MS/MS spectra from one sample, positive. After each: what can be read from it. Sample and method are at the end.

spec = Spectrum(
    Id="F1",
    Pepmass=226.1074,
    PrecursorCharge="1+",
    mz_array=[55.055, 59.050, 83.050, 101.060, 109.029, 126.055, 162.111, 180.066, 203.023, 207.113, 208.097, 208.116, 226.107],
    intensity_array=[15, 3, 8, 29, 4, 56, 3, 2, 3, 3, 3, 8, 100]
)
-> The ion is C11H16NO4+. Estimated probability 1.00. tR 0.8 min.
Fragment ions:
  226.107 = C11H16NO4+ (precursor)
  208.097 = C11H14NO3+
  180.066 = C9H10NO3+
  126.055 = C6H8NO2+
  109.029 = C6H5O2+
  101.060 = C5H9O2+
  83.050 = C5H7O+
  59.050 = C3H7O+
  55.055 = C4H7+

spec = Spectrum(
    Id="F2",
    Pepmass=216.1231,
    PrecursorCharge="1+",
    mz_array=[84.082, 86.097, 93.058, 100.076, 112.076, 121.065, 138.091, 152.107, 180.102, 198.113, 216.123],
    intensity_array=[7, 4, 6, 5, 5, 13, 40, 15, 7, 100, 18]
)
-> Ion C10H18NO4+, likely [M+H]+ of C10H17NO4; structure open. Estimated probability 0.91. tR 0.7 min.
Fragment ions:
  216.123 = C10H18NO4+ (precursor)
  198.113 = C10H16NO3+
  180.102 = C10H14NO2+
  152.107 = C9H14NO+
  138.091 = C8H12NO+
  121.065 = C8H9O+
  112.076 = C6H10NO+
  100.076 = C5H10NO+
  86.097 = C5H12N+
  84.082 = C5H10N+

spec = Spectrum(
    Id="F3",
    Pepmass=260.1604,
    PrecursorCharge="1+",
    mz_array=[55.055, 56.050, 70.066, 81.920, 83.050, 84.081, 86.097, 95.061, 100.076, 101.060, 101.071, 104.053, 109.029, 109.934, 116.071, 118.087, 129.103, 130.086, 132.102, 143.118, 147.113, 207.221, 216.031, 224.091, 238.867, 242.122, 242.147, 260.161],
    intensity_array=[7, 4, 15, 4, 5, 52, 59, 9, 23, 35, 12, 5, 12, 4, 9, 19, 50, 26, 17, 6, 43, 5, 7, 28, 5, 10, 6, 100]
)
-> Ion C11H22N3O4+, likely [M+H]+ of C11H21N3O4; structure open. Class: Carboxylic acids and derivatives. Estimated probability 0.79. tR 0.8 min.
Candidates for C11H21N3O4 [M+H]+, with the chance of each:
  Hydroxyprolyl-Lysine, NCCCCC(NC(=O)C1CC(O)CN1)C(=O)O: 0.15
  Gly-Ala-Ile, CCC(C)C(NC(=O)C(C)NC(=O)CN)C(=O)O: 0.08
  CC(=O)NC(C)C(=O)NC(CCCCN)C(=O)O (in silico): 0.05
  other: 0.72
Fragment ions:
  260.161 = C11H22N3O4+ (precursor)
  147.113 = C6H15N2O2+
  143.118 = C7H15N2O+
  132.102 = C6H14NO2+
  130.086 = C6H12NO2+
  129.103 = C6H13N2O+
  118.087 = C5H12NO2+
  116.071 = C5H10NO2+
  109.029 = C6H5O2+
  101.071 = C4H9N2O+
  101.060 = C5H9O2+
  100.076 = C5H10NO+
  95.061 = C5H7N2+
  86.097 = C5H12N+
  84.081 = C5H10N+
  83.050 = C5H7O+
  70.066 = C4H8N+
  56.050 = C3H6N+
  55.055 = C4H7+

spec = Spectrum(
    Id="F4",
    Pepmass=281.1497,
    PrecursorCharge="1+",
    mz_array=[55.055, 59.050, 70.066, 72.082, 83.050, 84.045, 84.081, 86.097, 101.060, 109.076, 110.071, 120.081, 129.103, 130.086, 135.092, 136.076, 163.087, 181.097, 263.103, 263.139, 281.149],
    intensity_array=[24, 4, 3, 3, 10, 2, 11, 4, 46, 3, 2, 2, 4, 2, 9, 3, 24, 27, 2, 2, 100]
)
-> Tentative composition C14H21N2O4+. Another ion of the same compound would help confirm this. Estimated probability 0.79. tR 0.4 min.
Fragment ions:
  281.149 = C14H21N2O4+ (precursor)
  181.097 = C9H13N2O2+
  163.087 = C9H11N2O+
  136.076 = C8H10NO+
  135.092 = C8H11N2+
  130.086 = C6H12NO2+
  129.103 = C6H13N2O+
  120.081 = C8H10N+
  109.076 = C6H9N2+
  101.060 = C5H9O2+
  86.097 = C5H12N+
  84.081 = C5H10N+
  84.045 = C4H6NO+
  83.050 = C5H7O+
  72.082 = C4H10N+
  70.066 = C4H8N+
  59.050 = C3H7O+
  55.055 = C4H7+

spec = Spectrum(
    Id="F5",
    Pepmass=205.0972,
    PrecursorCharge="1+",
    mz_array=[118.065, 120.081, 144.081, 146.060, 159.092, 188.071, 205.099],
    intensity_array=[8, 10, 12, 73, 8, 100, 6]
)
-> [M+H]+ of Tryptophan (C11H12N2O2); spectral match. C(=O)(O)C(N)Cc1c[nH]c2ccccc12 Could also be O=C(O)CNCc1c[nH]c2ccccc12. Class: Organoheterocyclic compounds / Indoles and derivatives. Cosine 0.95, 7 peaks. tR 0.8 min.
Fragment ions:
  205.099 = C11H13N2O2+ (precursor)
  188.071 = C11H10NO2+
  159.092 = C10H11N2+
  146.060 = C9H8NO+
  144.081 = C10H10N+
  118.065 = C8H8N+

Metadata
Organism: Homo sapiens
Instrument: Q Exactive
Study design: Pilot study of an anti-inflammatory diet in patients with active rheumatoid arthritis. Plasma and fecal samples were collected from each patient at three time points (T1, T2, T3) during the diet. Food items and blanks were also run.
Run details: method: C18 reverse phase, ESI positive, Q Exactive; clinical group: rheumatoid arthritis; extract: methanol-water (1:1); material: feces; treatment: anti-inflammatory diet; time: visit T2
Project: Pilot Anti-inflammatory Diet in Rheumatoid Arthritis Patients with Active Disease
